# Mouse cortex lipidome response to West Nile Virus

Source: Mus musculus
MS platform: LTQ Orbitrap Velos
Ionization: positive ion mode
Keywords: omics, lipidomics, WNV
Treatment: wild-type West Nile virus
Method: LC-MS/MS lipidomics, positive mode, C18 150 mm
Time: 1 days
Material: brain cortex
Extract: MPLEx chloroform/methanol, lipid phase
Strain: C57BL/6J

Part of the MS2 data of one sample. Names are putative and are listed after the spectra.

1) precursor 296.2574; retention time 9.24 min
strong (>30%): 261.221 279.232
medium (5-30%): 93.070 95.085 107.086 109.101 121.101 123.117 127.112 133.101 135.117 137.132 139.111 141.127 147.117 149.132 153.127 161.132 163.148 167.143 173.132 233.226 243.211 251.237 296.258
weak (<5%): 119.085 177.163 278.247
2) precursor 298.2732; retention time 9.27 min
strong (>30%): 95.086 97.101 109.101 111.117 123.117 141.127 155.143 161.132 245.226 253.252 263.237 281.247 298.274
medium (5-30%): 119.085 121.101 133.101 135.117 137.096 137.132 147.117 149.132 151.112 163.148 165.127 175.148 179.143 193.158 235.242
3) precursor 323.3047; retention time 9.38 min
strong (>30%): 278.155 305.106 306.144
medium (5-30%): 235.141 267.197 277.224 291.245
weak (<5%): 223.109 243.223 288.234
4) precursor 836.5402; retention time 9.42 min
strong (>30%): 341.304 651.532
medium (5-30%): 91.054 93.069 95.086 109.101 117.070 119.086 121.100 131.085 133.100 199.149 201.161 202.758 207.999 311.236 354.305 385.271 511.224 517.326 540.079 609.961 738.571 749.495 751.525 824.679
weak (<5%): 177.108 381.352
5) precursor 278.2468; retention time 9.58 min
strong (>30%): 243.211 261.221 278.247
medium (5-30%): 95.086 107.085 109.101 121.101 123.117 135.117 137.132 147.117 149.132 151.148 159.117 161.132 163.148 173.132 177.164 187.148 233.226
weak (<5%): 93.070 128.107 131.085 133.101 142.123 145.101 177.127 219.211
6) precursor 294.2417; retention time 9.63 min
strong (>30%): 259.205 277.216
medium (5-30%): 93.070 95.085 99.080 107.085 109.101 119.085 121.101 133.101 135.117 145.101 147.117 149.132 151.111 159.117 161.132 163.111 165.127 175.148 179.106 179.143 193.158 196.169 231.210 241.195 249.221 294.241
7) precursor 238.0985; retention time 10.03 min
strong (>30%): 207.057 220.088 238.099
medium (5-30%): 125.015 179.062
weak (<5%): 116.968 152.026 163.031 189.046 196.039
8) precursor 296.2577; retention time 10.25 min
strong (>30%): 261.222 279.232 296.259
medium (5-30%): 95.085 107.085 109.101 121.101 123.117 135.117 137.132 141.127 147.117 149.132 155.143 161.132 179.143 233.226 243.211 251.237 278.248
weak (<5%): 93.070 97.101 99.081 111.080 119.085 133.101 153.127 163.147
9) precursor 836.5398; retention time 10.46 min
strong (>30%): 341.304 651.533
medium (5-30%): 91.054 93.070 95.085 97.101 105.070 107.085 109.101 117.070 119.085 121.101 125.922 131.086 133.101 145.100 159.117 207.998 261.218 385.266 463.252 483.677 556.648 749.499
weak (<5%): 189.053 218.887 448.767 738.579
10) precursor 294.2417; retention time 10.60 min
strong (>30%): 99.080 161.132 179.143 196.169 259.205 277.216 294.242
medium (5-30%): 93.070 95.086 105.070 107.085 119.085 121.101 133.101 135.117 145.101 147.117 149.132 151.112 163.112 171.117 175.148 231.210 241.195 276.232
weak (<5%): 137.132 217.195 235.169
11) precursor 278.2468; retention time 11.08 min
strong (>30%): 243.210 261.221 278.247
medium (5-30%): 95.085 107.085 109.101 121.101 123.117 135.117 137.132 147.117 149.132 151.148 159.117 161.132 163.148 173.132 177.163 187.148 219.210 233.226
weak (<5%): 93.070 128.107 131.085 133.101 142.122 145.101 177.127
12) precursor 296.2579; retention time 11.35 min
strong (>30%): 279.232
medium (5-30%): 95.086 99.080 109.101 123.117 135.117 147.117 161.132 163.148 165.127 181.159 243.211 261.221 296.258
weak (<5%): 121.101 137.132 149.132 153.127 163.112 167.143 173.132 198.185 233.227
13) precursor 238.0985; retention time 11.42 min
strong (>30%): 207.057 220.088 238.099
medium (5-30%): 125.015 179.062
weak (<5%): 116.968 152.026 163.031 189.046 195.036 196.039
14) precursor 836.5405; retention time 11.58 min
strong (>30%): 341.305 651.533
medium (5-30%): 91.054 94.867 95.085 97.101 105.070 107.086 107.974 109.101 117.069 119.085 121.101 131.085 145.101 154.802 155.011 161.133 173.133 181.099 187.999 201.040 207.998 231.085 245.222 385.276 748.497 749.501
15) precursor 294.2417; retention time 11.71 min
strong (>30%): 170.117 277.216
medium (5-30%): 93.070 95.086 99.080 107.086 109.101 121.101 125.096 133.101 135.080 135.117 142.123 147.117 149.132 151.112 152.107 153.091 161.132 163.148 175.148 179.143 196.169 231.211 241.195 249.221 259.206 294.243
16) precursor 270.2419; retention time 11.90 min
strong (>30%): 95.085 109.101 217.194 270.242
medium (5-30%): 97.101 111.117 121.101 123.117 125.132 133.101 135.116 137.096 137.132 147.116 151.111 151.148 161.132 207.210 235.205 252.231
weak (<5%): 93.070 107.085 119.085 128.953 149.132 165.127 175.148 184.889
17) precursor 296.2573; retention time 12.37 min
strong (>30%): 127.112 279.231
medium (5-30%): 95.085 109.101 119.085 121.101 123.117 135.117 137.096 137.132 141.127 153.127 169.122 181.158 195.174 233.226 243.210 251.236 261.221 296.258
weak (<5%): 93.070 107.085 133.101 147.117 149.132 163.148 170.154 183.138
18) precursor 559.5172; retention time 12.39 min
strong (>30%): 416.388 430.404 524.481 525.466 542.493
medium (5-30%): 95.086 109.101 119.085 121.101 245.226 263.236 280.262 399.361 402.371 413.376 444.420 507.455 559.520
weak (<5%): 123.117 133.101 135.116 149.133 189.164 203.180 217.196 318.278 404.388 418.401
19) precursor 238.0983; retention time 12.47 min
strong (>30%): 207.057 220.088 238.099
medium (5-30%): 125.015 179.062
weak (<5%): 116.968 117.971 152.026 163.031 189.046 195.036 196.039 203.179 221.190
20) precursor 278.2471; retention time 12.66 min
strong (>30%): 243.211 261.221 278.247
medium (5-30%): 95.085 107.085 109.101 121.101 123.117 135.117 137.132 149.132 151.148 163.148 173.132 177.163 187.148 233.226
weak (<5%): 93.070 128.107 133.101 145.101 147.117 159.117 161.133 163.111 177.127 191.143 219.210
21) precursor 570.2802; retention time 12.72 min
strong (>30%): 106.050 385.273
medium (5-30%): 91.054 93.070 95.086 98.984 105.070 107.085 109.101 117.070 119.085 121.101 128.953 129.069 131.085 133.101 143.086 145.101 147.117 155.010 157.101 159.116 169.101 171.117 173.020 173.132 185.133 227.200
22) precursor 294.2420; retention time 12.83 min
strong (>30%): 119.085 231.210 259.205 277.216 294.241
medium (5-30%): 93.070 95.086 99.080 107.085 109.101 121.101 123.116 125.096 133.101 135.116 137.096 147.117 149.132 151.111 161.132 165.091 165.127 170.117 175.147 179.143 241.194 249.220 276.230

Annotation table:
1 (296.2574): Ion formula C18H34NO2+; adduct and structure open. Confidence 0.98.
Peak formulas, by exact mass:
- 296.258 C18H34NO2+ (precursor)
- 279.232 C18H31O2+
- 278.247 C18H32NO+
- 261.221 C18H29O+
- 251.237 C17H31O+
- 243.211 C18H27+
- 233.226 C17H29+
- 177.163 C13H21+
- 167.143 C11H19O+
- 163.148 C12H19+
- 161.132 C12H17+
- 153.127 C10H17O+
- 149.132 C11H17+
- 147.117 C11H15+
- 141.127 C9H17O+
- 139.111 C9H15O+
- 137.132 C10H17+
- 135.117 C10H15+
- 133.101 C10H13+
- 127.112 C8H15O+
- 123.117 C9H15+
- 121.101 C9H13+
- 119.085 C9H11+
- 109.101 C8H13+
- 107.086 C8H11+
- 95.085 C7H11+
- 93.070 C7H9+
2 (298.2732): Ion formula C18H36NO2+; adduct and structure open. Confidence 0.98.
Peak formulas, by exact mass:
- 298.274 C18H36NO2+ (precursor)
- 281.247 C18H33O2+
- 263.237 C18H31O+
- 253.252 C17H33O+
- 245.226 C18H29+
- 235.242 C17H31+
- 163.148 C12H19+
- 161.132 C12H17+
- 155.143 C10H19O+
- 151.112 C10H15O+
- 149.132 C11H17+
- 147.117 C11H15+
- 141.127 C9H17O+
- 137.132 C10H17+
- 137.096 C9H13O+
- 135.117 C10H15+
- 133.101 C10H13+
- 123.117 C9H15+
- 121.101 C9H13+
- 119.085 C9H11+
- 111.117 C8H15+
- 109.101 C8H13+
- 97.101 C7H13+
- 95.086 C7H11+
Candidates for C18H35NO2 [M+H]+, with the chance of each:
- 10-oxooctadecanamide, CCCCCCCCC(=O)CCCCCCCCC(N)=O, p=26%
- 8-(3-octyloxiran-2-yl)octanamide, CCCCCCCCC1OC1CCCCCCCC(N)=O, p=8%
- other, p=66%
3 (323.3047): No annotation.
4 (836.5402): Fragments are those of a phosphatidylserine. Mass fits PS 40:6, C46H78NO10P, as [M+H]+.
Peak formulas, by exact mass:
- 751.525 C43H76O8P+
- 517.326 C27H50O7P+
- 385.271 C18H42O6P+
- 381.352 C28H45+
- 341.304 C21H41O3+
- 311.236 C22H31O+
- 199.149 C15H19+
- 133.100 C10H13+
- 131.085 C10H11+
- 119.086 C9H11+
- 117.070 C9H9+
- 109.101 C8H13+
- 95.086 C7H11+
- 93.069 C7H9+
- 91.054 C7H7+
5 (278.2468): Ion formula C18H32NO+; adduct and structure open. Confidence 0.98.
Peak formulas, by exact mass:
- 278.247 C18H32NO+ (precursor)
- 261.221 C18H29O+
- 243.211 C18H27+
- 233.226 C17H29+
- 219.211 C16H27+
- 177.164 C13H21+
- 177.127 C12H17O+
- 163.148 C12H19+
- 161.132 C12H17+
- 151.148 C11H19+
- 149.132 C11H17+
- 147.117 C11H15+
- 145.101 C11H13+
- 142.123 C8H16NO+
- 137.132 C10H17+
- 135.117 C10H15+
- 133.101 C10H13+
- 131.085 C10H11+
- 128.107 C7H14NO+
- 123.117 C9H15+
- 121.101 C9H13+
- 109.101 C8H13+
- 107.085 C8H11+
- 95.086 C7H11+
- 93.070 C7H9+
6 (294.2417): Ion formula C18H32NO2+; adduct and structure open.
Peak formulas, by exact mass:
- 294.241 C18H32NO2+ (precursor)
- 277.216 C18H29O2+
- 259.205 C18H27O+
- 249.221 C17H29O+
- 241.195 C18H25+
- 231.210 C17H27+
- 196.169 C12H22NO+
- 193.158 C13H21O+
- 179.143 C12H19O+
- 179.106 C11H15O2+
- 175.148 C13H19+
- 165.127 C11H17O+
- 163.111 C11H15O+
- 161.132 C12H17+
- 159.117 C12H15+
- 151.111 C10H15O+
- 149.132 C11H17+
- 147.117 C11H15+
- 145.101 C11H13+
- 135.117 C10H15+
- 133.101 C10H13+
- 121.101 C9H13+
- 119.085 C9H11+
- 109.101 C8H13+
- 107.085 C8H11+
- 99.080 C6H11O+
- 95.085 C7H11+
- 93.070 C7H9+
7 (238.0985): [M+H]+, C13H16ClNO, c1(Cl)ccccc1C1(NC)CCCCC1=O, Ketamine [level 2].
Peak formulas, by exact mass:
- 238.099 C13H17ClNO+ (precursor)
- 220.088 C13H15ClN+
- 207.057 C12H12ClO+
- 189.046 C12H10Cl+
- 179.062 C11H12Cl+
- 163.031 C10H8Cl+
- 152.026 C8H7ClN+
- 125.015 C7H6Cl+ chlorobenzyl
8 (296.2577): Ion formula C18H34NO2+; adduct and structure open. Confidence 1.00.
Peak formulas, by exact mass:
- 296.259 C18H34NO2+ (precursor)
- 279.232 C18H31O2+
- 278.248 C18H32NO+
- 261.222 C18H29O+
- 251.237 C17H31O+
- 243.211 C18H27+
- 233.226 C17H29+
- 179.143 C12H19O+
- 163.147 C12H19+
- 161.132 C12H17+
- 155.143 C10H19O+
- 149.132 C11H17+
- 147.117 C11H15+
- 141.127 C9H17O+
- 137.132 C10H17+
- 135.117 C10H15+
- 133.101 C10H13+
- 123.117 C9H15+
- 121.101 C9H13+
- 111.080 C7H11O+
- 109.101 C8H13+
- 107.085 C8H11+
- 97.101 C7H13+
- 95.085 C7H11+
- 93.070 C7H9+
9 (836.5398): Lipid: PS 40:6 (C46H78NO10P, [M+H]+). Only the total of carbons and double bonds is known.
Peak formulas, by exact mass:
- 341.304 C21H41O3+
- 189.053 C4H14O6P+
- 159.117 C12H15+
- 145.100 C11H13+
- 133.101 C10H13+
- 131.086 C10H11+
- 121.101 C9H13+
- 119.085 C9H11+
- 117.070 C9H9+
- 109.101 C8H13+
- 107.085 C8H11+
- 105.070 C8H9+
- 97.101 C7H13+
- 95.085 C7H11+
- 93.070 C7H9+
- 91.054 C7H7+
10 (294.2417): Ion formula C18H32NO2+; adduct and structure open.
Peak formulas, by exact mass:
- 294.242 C18H32NO2+ (precursor)
- 277.216 C18H29O2+
- 276.232 C18H30NO+
- 259.205 C18H27O+
- 241.195 C18H25+
- 235.169 C15H23O2+
- 231.210 C17H27+
- 217.195 C16H25+
- 196.169 C12H22NO+
- 179.143 C12H19O+
- 175.148 C13H19+
- 163.112 C11H15O+
- 161.132 C12H17+
- 151.112 C10H15O+
- 149.132 C11H17+
- 147.117 C11H15+
- 145.101 C11H13+
- 137.132 C10H17+
- 135.117 C10H15+
- 133.101 C10H13+
- 121.101 C9H13+
- 119.085 C9H11+
- 107.085 C8H11+
- 105.070 C8H9+
- 99.080 C6H11O+
- 95.086 C7H11+
- 93.070 C7H9+
11 (278.2468): Ion formula C18H32NO+; adduct and structure open. Confidence 0.98.
Peak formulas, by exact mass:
- 278.247 C18H32NO+ (precursor)
- 261.221 C18H29O+
- 243.210 C18H27+
- 233.226 C17H29+
- 219.210 C16H27+
- 177.163 C13H21+
- 177.127 C12H17O+
- 163.148 C12H19+
- 161.132 C12H17+
- 151.148 C11H19+
- 149.132 C11H17+
- 147.117 C11H15+
- 145.101 C11H13+
- 142.122 C8H16NO+
- 137.132 C10H17+
- 135.117 C10H15+
- 133.101 C10H13+
- 131.085 C10H11+
- 128.107 C7H14NO+
- 123.117 C9H15+
- 121.101 C9H13+
- 109.101 C8H13+
- 107.085 C8H11+
- 95.085 C7H11+
- 93.070 C7H9+
12 (296.2579): Ion formula C18H34NO2+; adduct and structure open. Confidence 1.00.
Peak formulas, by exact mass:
- 296.258 C18H34NO2+ (precursor)
- 279.232 C18H31O2+
- 261.221 C18H29O+
- 243.211 C18H27+
- 181.159 C12H21O+
- 167.143 C11H19O+
- 165.127 C11H17O+
- 163.148 C12H19+
- 161.132 C12H17+
- 153.127 C10H17O+
- 147.117 C11H15+
- 137.132 C10H17+
- 135.117 C10H15+
- 123.117 C9H15+
- 121.101 C9H13+
- 109.101 C8H13+
- 99.080 C6H11O+
- 95.086 C7H11+
13 (238.0985): C13H16ClNO, seen as [M+H]+. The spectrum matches Ketamine, CNC1(c2ccccc2Cl)CCCCC1=O (MSI level 2).
Peak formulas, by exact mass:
- 238.099 C13H17ClNO+ (precursor)
- 220.088 C13H15ClN+
- 207.057 C12H12ClO+
- 189.046 C12H10Cl+
- 179.062 C11H12Cl+
- 163.031 C10H8Cl+
- 152.026 C8H7ClN+
- 125.015 C7H6Cl+ chlorobenzyl
14 (836.5405): [M+H]+ of PS 40:6, C46H78NO10P (rule-based lipid annotation).
Peak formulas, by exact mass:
- 341.305 C21H41O3+
- 181.099 C7H18O3P+
- 173.133 C13H17+
- 161.133 C12H17+
- 155.011 C3H8O5P+
- 145.101 C11H13+
- 131.085 C10H11+
- 121.101 C9H13+
- 119.085 C9H11+
- 117.069 C9H9+
- 109.101 C8H13+
- 107.086 C8H11+
- 105.070 C8H9+
- 97.101 C7H13+
- 95.085 C7H11+
- 91.054 C7H7+
15 (294.2417): Ion formula C18H32NO2+; adduct and structure open.
Peak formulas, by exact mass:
- 294.243 C18H32NO2+ (precursor)
- 277.216 C18H29O2+
- 259.206 C18H27O+
- 249.221 C17H29O+
- 241.195 C18H25+
- 231.211 C17H27+
- 196.169 C12H22NO+
- 179.143 C12H19O+
- 175.148 C13H19+
- 170.117 C9H16NO2+
- 163.148 C12H19+
- 161.132 C12H17+
- 153.091 C9H13O2+
- 152.107 C9H14NO+
- 151.112 C10H15O+
- 149.132 C11H17+
- 147.117 C11H15+
- 142.123 C8H16NO+
- 135.117 C10H15+
- 135.080 C9H11O+
- 133.101 C10H13+
- 125.096 C8H13O+
- 121.101 C9H13+
- 109.101 C8H13+
- 107.086 C8H11+
- 99.080 C6H11O+
- 95.086 C7H11+
- 93.070 C7H9+
16 (270.2419): Ion formula C16H32NO2+; adduct and structure open. Confidence 0.99.
Peak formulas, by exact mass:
- 270.242 C16H32NO2+ (precursor)
- 252.231 C16H30NO+
- 235.205 C16H27O+
- 217.194 C16H25+
- 207.210 C15H27+
- 175.148 C13H19+
- 151.148 C11H19+
- 147.116 C11H15+
- 137.132 C10H17+
- 137.096 C9H13O+
- 135.116 C10H15+
- 133.101 C10H13+
- 125.132 C9H17+
- 123.117 C9H15+
- 121.101 C9H13+
- 119.085 C9H11+
- 111.117 C8H15+
- 109.101 C8H13+
- 107.085 C8H11+
- 97.101 C7H13+
- 95.085 C7H11+
- 93.070 C7H9+
17 (296.2573): Ion formula C18H34NO2+; adduct and structure open.
Peak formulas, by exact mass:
- 296.258 C18H34NO2+ (precursor)
- 279.231 C18H31O2+
- 261.221 C18H29O+
- 251.236 C17H31O+
- 243.210 C18H27+
- 233.226 C17H29+
- 195.174 C13H23O+
- 181.158 C12H21O+
- 170.154 C10H20NO+
- 169.122 C10H17O2+
- 153.127 C10H17O+
- 141.127 C9H17O+
- 137.132 C10H17+
- 137.096 C9H13O+
- 135.117 C10H15+
- 127.112 C8H15O+
- 123.117 C9H15+
- 121.101 C9H13+
- 119.085 C9H11+
- 109.101 C8H13+
- 107.085 C8H11+
- 95.085 C7H11+
18 (559.5172): Ion formula probably C36H67N2O2+. Confidence 0.81.
Peak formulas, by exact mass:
- 559.520 C36H67N2O2+ (precursor)
- 542.493 C36H64NO2+
- 524.481 C36H62NO+
- 444.420 C30H54NO+
- 430.404 C29H52NO+
- 416.388 C28H50NO+
- 413.376 C29H49O+
- 402.371 C27H48NO+
- 399.361 C28H47O+
- 263.236 C18H31O+
- 245.226 C18H29+
- 203.180 C15H23+
- 133.101 C10H13+
- 123.117 C9H15+
- 121.101 C9H13+
- 119.085 C9H11+
- 109.101 C8H13+
- 95.086 C7H11+
19 (238.0983): [M+H]+ of C13H16ClNO: Ketamine, CNC1(c2ccccc2Cl)CCCCC1=O, or an isomer much like it. Confidence 0.95.
Peak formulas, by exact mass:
- 238.099 C13H17ClNO+ (precursor)
- 220.088 C13H15ClN+
- 207.057 C12H12ClO+
- 189.046 C12H10Cl+
- 179.062 C11H12Cl+
- 163.031 C10H8Cl+
- 152.026 C8H7ClN+
- 125.015 C7H6Cl+
Candidates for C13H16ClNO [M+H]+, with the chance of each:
- Ketamine, CNC1(c2ccccc2Cl)CCCCC1=O, p=46%
- other, p=54%
20 (278.2471): Ion formula C18H32NO+; adduct and structure open. Confidence 0.98.
Peak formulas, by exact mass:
- 278.247 C18H32NO+ (precursor)
- 261.221 C18H29O+
- 243.211 C18H27+
- 233.226 C17H29+
- 219.210 C16H27+
- 191.143 C13H19O+
- 177.163 C13H21+
- 177.127 C12H17O+
- 163.148 C12H19+
- 161.133 C12H17+
- 151.148 C11H19+
- 149.132 C11H17+
- 147.117 C11H15+
- 145.101 C11H13+
- 137.132 C10H17+
- 135.117 C10H15+
- 133.101 C10H13+
- 128.107 C7H14NO+
- 123.117 C9H15+
- 121.101 C9H13+
- 109.101 C8H13+
- 107.085 C8H11+
- 95.085 C7H11+
- 93.070 C7H9+
21 (570.2802): C28H44NO9P, seen as [M+H]+: LPS 22:6.
Peak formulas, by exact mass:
- 385.273 C25H37O3+
- 173.132 C13H17+
- 173.020 C3H10O6P+
- 171.117 C13H15+
- 169.101 C13H13+
- 159.116 C12H15+
- 157.101 C12H13+
- 155.010 C3H8O5P+
- 147.117 C11H15+
- 145.101 C11H13+
- 143.086 C11H11+
- 133.101 C10H13+
- 131.085 C10H11+
- 129.069 C10H9+
- 121.101 C9H13+
- 119.085 C9H11+
- 117.070 C9H9+
- 109.101 C8H13+
- 107.085 C8H11+
- 106.050 C3H8NO3+
- 105.070 C8H9+
- 98.984 H4O4P+
- 95.086 C7H11+
- 93.070 C7H9+
- 91.054 C7H7+
22 (294.2420): Ion formula C18H32NO2+; adduct and structure open.
Peak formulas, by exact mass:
- 294.241 C18H32NO2+ (precursor)
- 277.216 C18H29O2+
- 259.205 C18H27O+
- 249.220 C17H29O+
- 241.194 C18H25+
- 231.210 C17H27+
- 179.143 C12H19O+
- 175.147 C13H19+
- 170.117 C9H16NO2+
- 165.127 C11H17O+
- 165.091 C10H13O2+
- 161.132 C12H17+
- 151.111 C10H15O+
- 149.132 C11H17+
- 147.117 C11H15+
- 137.096 C9H13O+
- 135.116 C10H15+
- 133.101 C10H13+
- 125.096 C8H13O+
- 123.116 C9H15+
- 121.101 C9H13+
- 119.085 C9H11+
- 109.101 C8H13+
- 107.085 C8H11+
- 99.080 C6H11O+
- 95.086 C7H11+
- 93.070 C7H9+
